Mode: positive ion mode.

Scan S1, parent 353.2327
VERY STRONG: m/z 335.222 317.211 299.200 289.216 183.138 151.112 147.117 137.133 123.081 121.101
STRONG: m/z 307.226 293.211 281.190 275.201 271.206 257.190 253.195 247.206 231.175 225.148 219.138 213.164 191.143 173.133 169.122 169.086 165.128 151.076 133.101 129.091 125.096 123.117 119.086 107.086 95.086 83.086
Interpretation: The ion is C20H33O5+. RT 9.0 min.
Assigned peaks: m/z 335.222 C20H31O4+ (loss of H2O); m/z 317.211 C20H29O3+ (loss of 2 H2O); m/z 307.226 C19H31O3+ (loss of CH2O2); m/z 299.200 C20H27O2+ (loss of 3 H2O); m/z 293.211 C18H29O3+ (loss of C2H4O2); m/z 289.216 C19H29O2+ (loss of CH2O2 + H2O); m/z 281.190 C20H25O+ (loss of H8O4); m/z 275.201 C18H27O2+ (loss of C2H6O3); m/z 271.206 C19H27O+ (loss of CH6O4); m/z 257.190 C18H25O+ (loss of C2H8O4); m/z 253.195 C19H25+ (loss of CH8O5); m/z 247.206 C17H27O+ (loss of C3H6O4); m/z 231.175 C16H23O+ (loss of C4H10O4); m/z 225.148 C13H21O3+ (loss of C7H12O2); m/z 219.138 C14H19O2+ (loss of C6H14O3); m/z 191.143 C13H19O+ (loss of C7H14O4); m/z 183.138 C11H19O2+ (loss of C9H14O3); m/z 173.133 C13H17+ (loss of C7H16O5); m/z 169.122 C10H17O2+ (loss of C10H16O3); m/z 169.086 C9H13O3+ (loss of C11H20O2); m/z 165.128 C11H17O+ (loss of C9H16O4); m/z 151.076 C9H11O2+; m/z 147.117 C11H15+; m/z 137.133 C10H17+; m/z 133.101 C10H13+; m/z 129.091 C7H13O2+; m/z 125.096 C8H13O+; m/z 123.081 C8H11O+; m/z 119.086 C9H11+; m/z 107.086 C8H11+; m/z 95.086 C7H11+; m/z 83.086 C6H11+

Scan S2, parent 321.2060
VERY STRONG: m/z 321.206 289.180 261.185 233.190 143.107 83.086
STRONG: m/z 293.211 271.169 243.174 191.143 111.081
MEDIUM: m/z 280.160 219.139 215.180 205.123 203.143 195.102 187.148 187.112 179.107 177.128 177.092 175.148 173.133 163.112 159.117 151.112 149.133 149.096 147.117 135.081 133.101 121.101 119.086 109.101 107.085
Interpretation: The ion is C19H29O4+. RT 9.1 min.
Assigned peaks: m/z 321.206 precursor; m/z 293.211 C18H29O3+ (loss of CO); m/z 289.180 C18H25O3+ (loss of CH4O); m/z 271.169 C18H23O2+ (loss of CH6O2); m/z 261.185 C17H25O2+ (loss of C2H4O2); m/z 243.174 C17H23O+ (loss of C2H6O3); m/z 233.190 C16H25O+ (loss of C3H4O3); m/z 219.139 C14H19O2+ (loss of C5H10O2); m/z 215.180 C16H23+ (loss of C3H6O4); m/z 205.123 C13H17O2+ (loss of C6H12O2); m/z 203.143 C14H19O+ (loss of C5H10O3); m/z 195.102 C11H15O3+ (loss of C8H14O); m/z 191.143 C13H19O+ (loss of C6H10O3); m/z 187.148 C14H19+ (loss of C5H10O4); m/z 187.112 C13H15O+ (loss of C6H14O3); m/z 179.107 C11H15O2+ (loss of C8H14O2); m/z 177.128 C12H17O+ (loss of C7H12O3); m/z 177.092 C11H13O2+ (loss of C8H16O2); m/z 175.148 C13H19+ (loss of C6H10O4); m/z 173.133 C13H17+ (loss of C6H12O4); m/z 163.112 C11H15O+ (loss of C8H14O3); m/z 159.117 C12H15+ (loss of C7H14O4); m/z 149.133 C11H17+ (loss of C8H12O4); m/z 149.096 C10H13O+ (loss of C9H16O3); m/z 147.117 C11H15+ (loss of C8H14O4); m/z 143.107 C8H15O2+ (loss of C11H14O2); m/z 135.081 C9H11O+ (loss of C10H18O3); m/z 133.101 C10H13+ (loss of C9H16O4); m/z 119.086 C9H11+; m/z 111.081 C7H11O+; m/z 109.101 C8H13+; m/z 107.085 C8H11+; m/z 83.086 C6H11+

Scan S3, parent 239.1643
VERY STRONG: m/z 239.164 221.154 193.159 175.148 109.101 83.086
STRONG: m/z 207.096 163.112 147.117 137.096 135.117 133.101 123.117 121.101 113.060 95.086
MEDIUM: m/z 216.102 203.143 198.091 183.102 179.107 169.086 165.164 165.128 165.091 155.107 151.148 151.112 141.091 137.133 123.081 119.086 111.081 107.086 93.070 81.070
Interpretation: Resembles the [M+H-H2O]+ spectrum of 5-hydroxyculmorin (CC1(C)C(O)CCC2(C)C3C(O)CC2(C)C(O)C31, m/z 237.1849); the precursor differs by +O -CH2. That gives C14H23O3+. The formula is firmer than the structure. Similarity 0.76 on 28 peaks. RT 9.1 min.
Assigned peaks: m/z 239.164 precursor; m/z 221.154 C14H21O2+ (loss of H2O); m/z 203.143 C14H19O+ (loss of 2 H2O); m/z 193.159 C13H21O+ (loss of CH2O2); m/z 175.148 C13H19+ (loss of CH2O2 + H2O); m/z 165.091 C10H13O2+ (loss of C4H10O); m/z 163.112 C11H15O+ (loss of C3H8O2); m/z 147.117 C11H15+ (loss of C3H8O3); m/z 137.133 C10H17+ (loss of C4H6O3); m/z 137.096 C9H13O+ (loss of C5H10O2); m/z 133.101 C10H13+ (loss of C4H10O3); m/z 123.081 C8H11O+ (loss of C6H12O2); m/z 119.086 C9H11+ (loss of C5H12O3); m/z 113.060 C6H9O2+ (loss of C8H14O); m/z 111.081 C7H11O+ (loss of C7H12O2); m/z 109.101 C8H13+ (loss of C6H10O3); m/z 107.086 C8H11+ (loss of C6H12O3); m/z 95.086 C7H11+ (loss of C7H12O3); m/z 93.070 C7H9+ (loss of C7H14O3); m/z 83.086 C6H11+ (loss of C8H12O3); m/z 81.070 C6H9+ (loss of C8H14O3)

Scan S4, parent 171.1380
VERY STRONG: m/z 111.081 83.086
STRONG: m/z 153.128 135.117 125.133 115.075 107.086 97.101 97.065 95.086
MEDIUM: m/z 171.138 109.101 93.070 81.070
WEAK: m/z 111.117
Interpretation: Ion C10H19O2+, likely [M+H]+ of C10H18O2; structure open. Class: Lactones. RT 9.0 min.
Assigned peaks: m/z 171.138 precursor; m/z 153.128 C10H17O+ (loss of H2O); m/z 125.133 C9H17+ (loss of CH2O2); m/z 115.075 C6H11O2+ (loss of C4H8); m/z 111.081 C7H11O+ (loss of C3H8O); m/z 109.101 C8H13+ (loss of C2H6O2); m/z 107.086 C8H11+ (loss of C2H8O2); m/z 97.101 C7H13+ (loss of C3H6O2); m/z 97.065 C6H9O+ (loss of C4H10O); m/z 95.086 C7H11+ (loss of C3H8O2); m/z 93.070 C7H9+ (loss of C3H10O2); m/z 83.086 C6H11+ (loss of C4H8O2); m/z 81.070 C6H9+ (loss of C4H10O2)

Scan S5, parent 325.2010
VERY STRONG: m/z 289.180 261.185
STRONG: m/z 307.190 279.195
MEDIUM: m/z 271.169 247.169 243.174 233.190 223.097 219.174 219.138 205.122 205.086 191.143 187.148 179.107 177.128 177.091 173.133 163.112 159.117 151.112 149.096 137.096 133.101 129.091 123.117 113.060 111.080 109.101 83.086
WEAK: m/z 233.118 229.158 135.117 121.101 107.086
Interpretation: The ion is C18H29O5+. RT 9.1 min.
Assigned peaks: m/z 307.190 C18H27O4+ (loss of H2O); m/z 289.180 C18H25O3+ (loss of 2 H2O); m/z 279.195 C17H27O3+ (loss of CH2O2); m/z 271.169 C18H23O2+ (loss of 3 H2O); m/z 261.185 C17H25O2+ (loss of CH2O2 + H2O); m/z 247.169 C16H23O2+ (loss of C2H6O3); m/z 243.174 C17H23O+ (loss of CH6O4); m/z 233.190 C16H25O+ (loss of C2H4O4); m/z 223.097 C12H15O4+ (loss of C6H14O); m/z 219.174 C15H23O+ (loss of C3H6O4); m/z 219.138 C14H19O2+ (loss of C4H10O3); m/z 205.122 C13H17O2+ (loss of C5H12O3); m/z 191.143 C13H19O+ (loss of C5H10O4); m/z 187.148 C14H19+ (loss of C4H10O5); m/z 179.107 C11H15O2+ (loss of C7H14O3); m/z 177.128 C12H17O+ (loss of C6H12O4); m/z 177.091 C11H13O2+ (loss of C7H16O3); m/z 173.133 C13H17+ (loss of C5H12O5); m/z 163.112 C11H15O+ (loss of C7H14O4); m/z 159.117 C12H15+ (loss of C6H14O5); m/z 149.096 C10H13O+ (loss of C8H16O4); m/z 137.096 C9H13O+ (loss of C9H16O4); m/z 133.101 C10H13+ (loss of C8H16O5); m/z 129.091 C7H13O2+ (loss of C11H16O3); m/z 113.060 C6H9O2+; m/z 111.080 C7H11O+; m/z 109.101 C8H13+; m/z 83.086 C6H11+

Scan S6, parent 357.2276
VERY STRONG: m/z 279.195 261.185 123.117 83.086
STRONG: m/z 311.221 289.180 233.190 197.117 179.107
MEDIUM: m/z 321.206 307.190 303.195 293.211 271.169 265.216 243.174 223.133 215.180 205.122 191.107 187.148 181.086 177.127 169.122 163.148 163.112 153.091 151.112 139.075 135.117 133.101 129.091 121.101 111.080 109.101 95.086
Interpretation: The ion is C19H33O6+. RT 9.0 min.
Assigned peaks: m/z 321.206 C19H29O4+ (loss of 2 H2O); m/z 311.221 C18H31O4+ (loss of CH2O2); m/z 307.190 C18H27O4+ (loss of CH6O2); m/z 303.195 C19H27O3+ (loss of 3 H2O); m/z 293.211 C18H29O3+ (loss of CH2O2 + H2O); m/z 289.180 C18H25O3+ (loss of CH8O3); m/z 279.195 C17H27O3+ (loss of C2H6O3); m/z 271.169 C18H23O2+ (loss of CH10O4); m/z 265.216 C17H29O2+ (loss of C2H4O4); m/z 261.185 C17H25O2+ (loss of C2H8O4); m/z 243.174 C17H23O+ (loss of C2H10O5); m/z 233.190 C16H25O+ (loss of C3H8O5); m/z 223.133 C13H19O3+ (loss of C6H14O3); m/z 215.180 C16H23+ (loss of C3H10O6); m/z 197.117 C11H17O3+ (loss of C8H16O3); m/z 191.107 C12H15O2+ (loss of C7H18O4); m/z 187.148 C14H19+ (loss of C5H14O6); m/z 181.086 C10H13O3+ (loss of C9H20O3); m/z 179.107 C11H15O2+ (loss of C8H18O4); m/z 177.127 C12H17O+ (loss of C7H16O5); m/z 169.122 C10H17O2+ (loss of C9H16O4); m/z 163.148 C12H19+ (loss of C7H14O6); m/z 163.112 C11H15O+ (loss of C8H18O5); m/z 153.091 C9H13O2+; m/z 139.075 C8H11O2+; m/z 133.101 C10H13+; m/z 129.091 C7H13O2+; m/z 111.080 C7H11O+; m/z 109.101 C8H13+; m/z 95.086 C7H11+; m/z 83.086 C6H11+

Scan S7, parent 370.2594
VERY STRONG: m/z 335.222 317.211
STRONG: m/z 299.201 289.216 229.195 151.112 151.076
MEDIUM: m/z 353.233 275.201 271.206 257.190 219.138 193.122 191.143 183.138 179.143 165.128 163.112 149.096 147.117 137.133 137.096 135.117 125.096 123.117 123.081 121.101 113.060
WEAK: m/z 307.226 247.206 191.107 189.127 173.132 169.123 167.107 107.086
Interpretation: The ion is C20H36NO5+. RT 9.2 min.
Assigned peaks: m/z 353.233 C20H33O5+ (loss of NH3); m/z 335.222 C20H31O4+ (loss of H2O + NH3); m/z 317.211 C20H29O3+ (loss of 2 H2O + NH3); m/z 299.201 C20H27O2+ (loss of H9NO3); m/z 289.216 C19H29O2+ (loss of CH7NO3); m/z 275.201 C18H27O2+ (loss of C2H9NO3); m/z 271.206 C19H27O+ (loss of CH9NO4); m/z 257.190 C18H25O+ (loss of C2H11NO4); m/z 229.195 C17H25+ (loss of C3H11NO5); m/z 193.122 C12H17O2+ (loss of C8H19NO3); m/z 191.143 C13H19O+ (loss of C7H17NO4); m/z 183.138 C11H19O2+ (loss of C9H17NO3); m/z 179.143 C12H19O+ (loss of C8H17NO4); m/z 165.128 C11H17O+; m/z 163.112 C11H15O+; m/z 151.076 C9H11O2+; m/z 149.096 C10H13O+; m/z 147.117 C11H15+; m/z 137.133 C10H17+; m/z 137.096 C9H13O+; m/z 125.096 C8H13O+; m/z 123.081 C8H11O+; m/z 113.060 C6H9O2+

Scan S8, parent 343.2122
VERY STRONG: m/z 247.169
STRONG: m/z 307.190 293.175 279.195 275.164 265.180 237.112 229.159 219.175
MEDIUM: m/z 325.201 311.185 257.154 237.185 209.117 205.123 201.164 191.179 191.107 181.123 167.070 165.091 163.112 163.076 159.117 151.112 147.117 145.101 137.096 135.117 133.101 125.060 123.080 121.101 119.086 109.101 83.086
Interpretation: The ion is C18H31O6+. Another ion of the same compound would help confirm this. RT 9.2 min.
Assigned peaks: m/z 325.201 C18H29O5+ (loss of H2O); m/z 311.185 C17H27O5+ (loss of CH4O); m/z 307.190 C18H27O4+ (loss of 2 H2O); m/z 293.175 C17H25O4+ (loss of CH6O2); m/z 279.195 C17H27O3+ (loss of CH2O2 + H2O); m/z 275.164 C17H23O3+ (loss of CH8O3); m/z 265.180 C16H25O3+ (loss of C2H6O3); m/z 257.154 C17H21O2+ (loss of CH10O4); m/z 247.169 C16H23O2+ (loss of C2H8O4); m/z 237.185 C15H25O2+ (loss of C3H6O4); m/z 229.159 C16H21O+ (loss of C2H10O5); m/z 219.175 C15H23O+ (loss of C3H8O5); m/z 209.117 C12H17O3+ (loss of C6H14O3); m/z 201.164 C15H21+ (loss of C3H10O6); m/z 191.179 C14H23+ (loss of C4H8O6); m/z 181.123 C11H17O2+ (loss of C7H14O4); m/z 167.070 C9H11O3+ (loss of C9H20O3); m/z 165.091 C10H13O2+ (loss of C8H18O4); m/z 163.112 C11H15O+ (loss of C7H16O5); m/z 163.076 C10H11O2+ (loss of C8H20O4); m/z 159.117 C12H15+ (loss of C6H16O6); m/z 147.117 C11H15+ (loss of C7H16O6); m/z 145.101 C11H13+ (loss of C7H18O6); m/z 137.096 C9H13O+; m/z 133.101 C10H13+; m/z 125.060 C7H9O2+; m/z 123.080 C8H11O+; m/z 119.086 C9H11+; m/z 109.101 C8H13+; m/z 83.086 C6H11+

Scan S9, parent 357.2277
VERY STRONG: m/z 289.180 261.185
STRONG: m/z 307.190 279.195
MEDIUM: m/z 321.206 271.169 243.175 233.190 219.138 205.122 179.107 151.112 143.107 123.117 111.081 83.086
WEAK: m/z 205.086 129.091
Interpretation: Ion C19H33O6+, likely [M+H]+ of C19H32O6; structure open. RT 9.1 min.
Assigned peaks: m/z 321.206 C19H29O4+ (loss of 2 H2O); m/z 307.190 C18H27O4+ (loss of CH6O2); m/z 289.180 C18H25O3+ (loss of CH8O3); m/z 279.195 C17H27O3+ (loss of C2H6O3); m/z 271.169 C18H23O2+ (loss of CH10O4); m/z 261.185 C17H25O2+ (loss of C2H8O4); m/z 243.175 C17H23O+ (loss of C2H10O5); m/z 233.190 C16H25O+ (loss of C3H8O5); m/z 179.107 C11H15O2+ (loss of C8H18O4); m/z 143.107 C8H15O2+; m/z 111.081 C7H11O+; m/z 83.086 C6H11+

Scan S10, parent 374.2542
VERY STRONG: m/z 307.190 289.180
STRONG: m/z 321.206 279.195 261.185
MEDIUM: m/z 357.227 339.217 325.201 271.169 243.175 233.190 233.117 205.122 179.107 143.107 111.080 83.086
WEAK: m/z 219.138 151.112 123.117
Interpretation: The ion is C19H36NO6+. RT 9.2 min.
Assigned peaks: m/z 357.227 C19H33O6+ (loss of NH3); m/z 339.217 C19H31O5+ (loss of H2O + NH3); m/z 325.201 C18H29O5+ (loss of CH7NO); m/z 321.206 C19H29O4+ (loss of 2 H2O + NH3); m/z 307.190 C18H27O4+ (loss of CH9NO2); m/z 289.180 C18H25O3+ (loss of CH11NO3); m/z 279.195 C17H27O3+ (loss of C2H9NO3); m/z 271.169 C18H23O2+ (loss of CH13NO4); m/z 261.185 C17H25O2+ (loss of C2H11NO4); m/z 243.175 C17H23O+ (loss of C2H13NO5); m/z 233.190 C16H25O+ (loss of C3H11NO5); m/z 205.122 C13H17O2+ (loss of C6H19NO4); m/z 179.107 C11H15O2+ (loss of C8H21NO4); m/z 143.107 C8H15O2+; m/z 111.080 C7H11O+; m/z 83.086 C6H11+

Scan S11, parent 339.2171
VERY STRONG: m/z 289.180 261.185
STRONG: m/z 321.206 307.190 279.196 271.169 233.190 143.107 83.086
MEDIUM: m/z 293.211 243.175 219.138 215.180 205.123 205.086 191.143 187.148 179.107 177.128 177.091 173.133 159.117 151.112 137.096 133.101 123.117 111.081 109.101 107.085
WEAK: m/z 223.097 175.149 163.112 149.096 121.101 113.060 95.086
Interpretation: The ion is C19H31O5+. RT 9.1 min.
Assigned peaks: m/z 321.206 C19H29O4+ (loss of H2O); m/z 307.190 C18H27O4+ (loss of CH4O); m/z 293.211 C18H29O3+ (loss of CH2O2); m/z 289.180 C18H25O3+ (loss of CH6O2); m/z 279.196 C17H27O3+ (loss of C2H4O2); m/z 271.169 C18H23O2+ (loss of CH8O3); m/z 261.185 C17H25O2+ (loss of C2H6O3); m/z 243.175 C17H23O+ (loss of C2H8O4); m/z 233.190 C16H25O+ (loss of C3H6O4); m/z 219.138 C14H19O2+ (loss of C5H12O3); m/z 215.180 C16H23+ (loss of C3H8O5); m/z 205.123 C13H17O2+ (loss of C6H14O3); m/z 191.143 C13H19O+ (loss of C6H12O4); m/z 187.148 C14H19+ (loss of C5H12O5); m/z 179.107 C11H15O2+ (loss of C8H16O3); m/z 177.128 C12H17O+ (loss of C7H14O4); m/z 177.091 C11H13O2+ (loss of C8H18O3); m/z 173.133 C13H17+ (loss of C6H14O5); m/z 159.117 C12H15+ (loss of C7H16O5); m/z 143.107 C8H15O2+ (loss of C11H16O3); m/z 137.096 C9H13O+; m/z 133.101 C10H13+; m/z 111.081 C7H11O+; m/z 109.101 C8H13+; m/z 107.085 C8H11+; m/z 83.086 C6H11+

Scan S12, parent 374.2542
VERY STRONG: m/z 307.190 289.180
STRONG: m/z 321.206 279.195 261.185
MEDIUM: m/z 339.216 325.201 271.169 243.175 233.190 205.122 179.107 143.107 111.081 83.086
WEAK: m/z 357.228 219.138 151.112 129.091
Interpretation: The ion is C19H36NO6+. RT 9.1 min.
Assigned peaks: m/z 339.216 C19H31O5+ (loss of H2O + NH3); m/z 325.201 C18H29O5+ (loss of CH7NO); m/z 321.206 C19H29O4+ (loss of 2 H2O + NH3); m/z 307.190 C18H27O4+ (loss of CH9NO2); m/z 289.180 C18H25O3+ (loss of CH11NO3); m/z 279.195 C17H27O3+ (loss of C2H9NO3); m/z 271.169 C18H23O2+ (loss of CH13NO4); m/z 261.185 C17H25O2+ (loss of C2H11NO4); m/z 243.175 C17H23O+ (loss of C2H13NO5); m/z 233.190 C16H25O+ (loss of C3H11NO5); m/z 205.122 C13H17O2+ (loss of C6H19NO4); m/z 179.107 C11H15O2+ (loss of C8H21NO4); m/z 143.107 C8H15O2+; m/z 111.081 C7H11O+; m/z 83.086 C6H11+

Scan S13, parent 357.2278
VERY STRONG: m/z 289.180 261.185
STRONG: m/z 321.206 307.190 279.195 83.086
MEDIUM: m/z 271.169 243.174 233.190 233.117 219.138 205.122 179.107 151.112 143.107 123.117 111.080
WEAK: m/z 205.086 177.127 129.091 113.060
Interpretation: Ion C19H33O6+, likely [M+H]+ of C19H32O6; structure open. RT 9.2 min.
Assigned peaks: m/z 321.206 C19H29O4+ (loss of 2 H2O); m/z 307.190 C18H27O4+ (loss of CH6O2); m/z 289.180 C18H25O3+ (loss of CH8O3); m/z 279.195 C17H27O3+ (loss of C2H6O3); m/z 271.169 C18H23O2+ (loss of CH10O4); m/z 261.185 C17H25O2+ (loss of C2H8O4); m/z 243.174 C17H23O+ (loss of C2H10O5); m/z 233.190 C16H25O+ (loss of C3H8O5); m/z 179.107 C11H15O2+ (loss of C8H18O4); m/z 143.107 C8H15O2+; m/z 111.080 C7H11O+; m/z 83.086 C6H11+

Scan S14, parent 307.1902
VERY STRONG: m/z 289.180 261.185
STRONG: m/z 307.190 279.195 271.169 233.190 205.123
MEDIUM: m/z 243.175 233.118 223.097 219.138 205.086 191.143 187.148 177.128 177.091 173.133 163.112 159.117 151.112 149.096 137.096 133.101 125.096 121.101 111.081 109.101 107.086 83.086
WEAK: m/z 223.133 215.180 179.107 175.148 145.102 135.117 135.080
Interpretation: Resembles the [M+H]+ spectrum of Terrecyclic Acid (C=C1C(=O)CC2C3CCC(C(=O)O)C12CC3(C)C, m/z 249.1485); the precursor differs by +C3H6O. That gives C18H26O4 ([M+H]+). The link is tentative. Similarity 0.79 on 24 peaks. Co-elutes with S9, which gives this ion as a fragment: possibly formed in the source. RT 9.1 min.
Assigned peaks: m/z 307.190 precursor; m/z 289.180 C18H25O3+ (loss of H2O); m/z 279.195 C17H27O3+ (loss of CO); m/z 271.169 C18H23O2+ (loss of 2 H2O); m/z 261.185 C17H25O2+ (loss of CH2O2); m/z 243.175 C17H23O+ (loss of CH2O2 + H2O); m/z 233.190 C16H25O+ (loss of C2H2O3); m/z 233.118 C14H17O3+ (loss of C4H10O); m/z 223.133 C13H19O3+ (loss of C5H8O); m/z 219.138 C14H19O2+ (loss of C4H8O2); m/z 205.123 C13H17O2+ (loss of C5H10O2); m/z 191.143 C13H19O+ (loss of C5H8O3); m/z 187.148 C14H19+ (loss of C4H8O4); m/z 177.128 C12H17O+ (loss of C6H10O3); m/z 177.091 C11H13O2+ (loss of C7H14O2); m/z 175.148 C13H19+ (loss of C5H8O4); m/z 163.112 C11H15O+ (loss of C7H12O3); m/z 159.117 C12H15+ (loss of C6H12O4); m/z 145.102 C11H13+ (loss of C7H14O4); m/z 133.101 C10H13+ (loss of C8H14O4); m/z 107.086 C8H11+

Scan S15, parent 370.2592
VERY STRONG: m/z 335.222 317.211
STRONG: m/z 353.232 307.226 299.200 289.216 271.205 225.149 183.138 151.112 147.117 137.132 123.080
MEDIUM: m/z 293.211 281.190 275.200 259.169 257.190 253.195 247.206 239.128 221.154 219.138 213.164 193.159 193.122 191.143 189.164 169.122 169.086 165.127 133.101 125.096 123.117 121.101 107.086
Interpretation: The ion is C20H36NO5+. RT 9.0 min.
Assigned peaks: m/z 353.232 C20H33O5+ (loss of NH3); m/z 335.222 C20H31O4+ (loss of H2O + NH3); m/z 317.211 C20H29O3+ (loss of 2 H2O + NH3); m/z 307.226 C19H31O3+ (loss of CH5NO2); m/z 299.200 C20H27O2+ (loss of H9NO3); m/z 293.211 C18H29O3+ (loss of C2H7NO2); m/z 289.216 C19H29O2+ (loss of CH7NO3); m/z 281.190 C20H25O+ (loss of H11NO4); m/z 275.200 C18H27O2+ (loss of C2H9NO3); m/z 271.205 C19H27O+ (loss of CH9NO4); m/z 259.169 C17H23O2+ (loss of C3H13NO3); m/z 257.190 C18H25O+ (loss of C2H11NO4); m/z 253.195 C19H25+ (loss of CH11NO5); m/z 247.206 C17H27O+ (loss of C3H9NO4); m/z 239.128 C13H19O4+ (loss of C7H17NO); m/z 225.149 C13H21O3+ (loss of C7H15NO2); m/z 221.154 C14H21O2+ (loss of C6H15NO3); m/z 193.159 C13H21O+ (loss of C7H15NO4); m/z 193.122 C12H17O2+ (loss of C8H19NO3); m/z 191.143 C13H19O+ (loss of C7H17NO4); m/z 189.164 C14H21+ (loss of C6H15NO5); m/z 183.138 C11H19O2+ (loss of C9H17NO3); m/z 169.122 C10H17O2+; m/z 169.086 C9H13O3+; m/z 165.127 C11H17O+; m/z 147.117 C11H15+; m/z 137.132 C10H17+; m/z 133.101 C10H13+; m/z 125.096 C8H13O+; m/z 123.080 C8H11O+; m/z 107.086 C8H11+

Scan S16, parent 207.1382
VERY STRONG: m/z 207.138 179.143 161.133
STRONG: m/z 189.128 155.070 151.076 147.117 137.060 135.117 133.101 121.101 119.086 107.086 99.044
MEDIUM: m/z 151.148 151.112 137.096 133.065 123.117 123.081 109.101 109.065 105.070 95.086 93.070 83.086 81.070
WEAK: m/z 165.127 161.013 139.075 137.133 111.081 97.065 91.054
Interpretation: The ion is C13H19O2+. RT 8.9 min.
Assigned peaks: m/z 207.138 precursor; m/z 189.128 C13H17O+ (loss of H2O); m/z 179.143 C12H19O+ (loss of CO); m/z 161.133 C12H17+ (loss of CH2O2); m/z 151.148 C11H19+ (loss of C2O2); m/z 151.076 C9H11O2+ (loss of C4H8); m/z 147.117 C11H15+ (loss of C2H4O2); m/z 137.096 C9H13O+ (loss of C4H6O); m/z 137.060 C8H9O2+ (loss of C5H10); m/z 133.101 C10H13+ (loss of C3H6O2); m/z 133.065 C9H9O+ (loss of C4H10O); m/z 123.081 C8H11O+ (loss of C5H8O); m/z 119.086 C9H11+ (loss of C4H8O2); m/z 109.101 C8H13+ (loss of C5H6O2); m/z 109.065 C7H9O+ (loss of C6H10O); m/z 107.086 C8H11+ (loss of C5H8O2); m/z 105.070 C8H9+ (loss of C5H10O2); m/z 99.044 C5H7O2+ (loss of C8H12); m/z 95.086 C7H11+ (loss of C6H8O2); m/z 93.070 C7H9+ (loss of C6H10O2); m/z 83.086 C6H11+ (loss of C7H8O2); m/z 81.070 C6H9+ (loss of C7H10O2)

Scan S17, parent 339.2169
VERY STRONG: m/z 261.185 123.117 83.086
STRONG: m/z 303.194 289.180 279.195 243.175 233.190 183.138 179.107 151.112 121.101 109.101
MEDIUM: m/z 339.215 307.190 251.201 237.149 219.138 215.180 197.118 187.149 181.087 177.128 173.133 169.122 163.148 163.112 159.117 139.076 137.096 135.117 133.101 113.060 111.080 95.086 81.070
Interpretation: The ion is C19H31O5+. RT 9.0 min.
Assigned peaks: m/z 339.215 precursor; m/z 307.190 C18H27O4+ (loss of CH4O); m/z 289.180 C18H25O3+ (loss of CH6O2); m/z 279.195 C17H27O3+ (loss of C2H4O2); m/z 261.185 C17H25O2+ (loss of C2H6O3); m/z 251.201 C16H27O2+ (loss of C3H4O3); m/z 243.175 C17H23O+ (loss of C2H8O4); m/z 237.149 C14H21O3+ (loss of C5H10O2); m/z 233.190 C16H25O+ (loss of C3H6O4); m/z 219.138 C14H19O2+ (loss of C5H12O3); m/z 215.180 C16H23+ (loss of C3H8O5); m/z 197.118 C11H17O3+ (loss of C8H14O2); m/z 187.149 C14H19+ (loss of C5H12O5); m/z 183.138 C11H19O2+ (loss of C8H12O3); m/z 181.087 C10H13O3+ (loss of C9H18O2); m/z 179.107 C11H15O2+ (loss of C8H16O3); m/z 177.128 C12H17O+ (loss of C7H14O4); m/z 173.133 C13H17+ (loss of C6H14O5); m/z 169.122 C10H17O2+ (loss of C9H14O3); m/z 163.148 C12H19+ (loss of C7H12O5); m/z 163.112 C11H15O+ (loss of C8H16O4); m/z 159.117 C12H15+ (loss of C7H16O5); m/z 139.076 C8H11O2+; m/z 137.096 C9H13O+; m/z 133.101 C10H13+; m/z 113.060 C6H9O2+; m/z 111.080 C7H11O+; m/z 109.101 C8H13+; m/z 95.086 C7H11+; m/z 83.086 C6H11+; m/z 81.070 C6H9+

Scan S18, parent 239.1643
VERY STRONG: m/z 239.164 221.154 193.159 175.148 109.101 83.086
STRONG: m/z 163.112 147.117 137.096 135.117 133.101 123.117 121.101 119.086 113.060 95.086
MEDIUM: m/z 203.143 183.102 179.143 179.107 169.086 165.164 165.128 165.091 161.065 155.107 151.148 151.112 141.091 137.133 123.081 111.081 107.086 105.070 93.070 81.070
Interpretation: Level 3: related to the [M+H-H2O]+ ion of 5-hydroxyculmorin, CC1(C)C(O)CCC2(C)C3C(O)CC2(C)C(O)C31, with +O -CH2 (+1.9793 Da). That gives C14H23O3+. The link is tentative. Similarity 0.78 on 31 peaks. RT 9.0 min.
Assigned peaks: m/z 239.164 precursor; m/z 221.154 C14H21O2+ (loss of H2O); m/z 203.143 C14H19O+ (loss of 2 H2O); m/z 193.159 C13H21O+ (loss of CH2O2); m/z 179.143 C12H19O+ (loss of C2H4O2); m/z 179.107 C11H15O2+ (loss of C3H8O); m/z 175.148 C13H19+ (loss of CH2O2 + H2O); m/z 165.091 C10H13O2+ (loss of C4H10O); m/z 163.112 C11H15O+ (loss of C3H8O2); m/z 147.117 C11H15+ (loss of C3H8O3); m/z 137.133 C10H17+ (loss of C4H6O3); m/z 137.096 C9H13O+ (loss of C5H10O2); m/z 133.101 C10H13+ (loss of C4H10O3); m/z 123.081 C8H11O+ (loss of C6H12O2); m/z 119.086 C9H11+ (loss of C5H12O3); m/z 113.060 C6H9O2+ (loss of C8H14O); m/z 111.081 C7H11O+ (loss of C7H12O2); m/z 109.101 C8H13+ (loss of C6H10O3); m/z 107.086 C8H11+ (loss of C6H12O3); m/z 105.070 C8H9+ (loss of C6H14O3); m/z 95.086 C7H11+ (loss of C7H12O3); m/z 93.070 C7H9+ (loss of C7H14O3); m/z 83.086 C6H11+ (loss of C8H12O3); m/z 81.070 C6H9+ (loss of C8H14O3)

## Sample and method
Source given for the study: environmental samples
Instrument: Q Exactive
Preparation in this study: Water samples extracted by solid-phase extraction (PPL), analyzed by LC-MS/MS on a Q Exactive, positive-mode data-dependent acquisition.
Setting: coral reef, Moorea
Material: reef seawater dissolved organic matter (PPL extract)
Extract: solid-phase extraction (PPL)
Data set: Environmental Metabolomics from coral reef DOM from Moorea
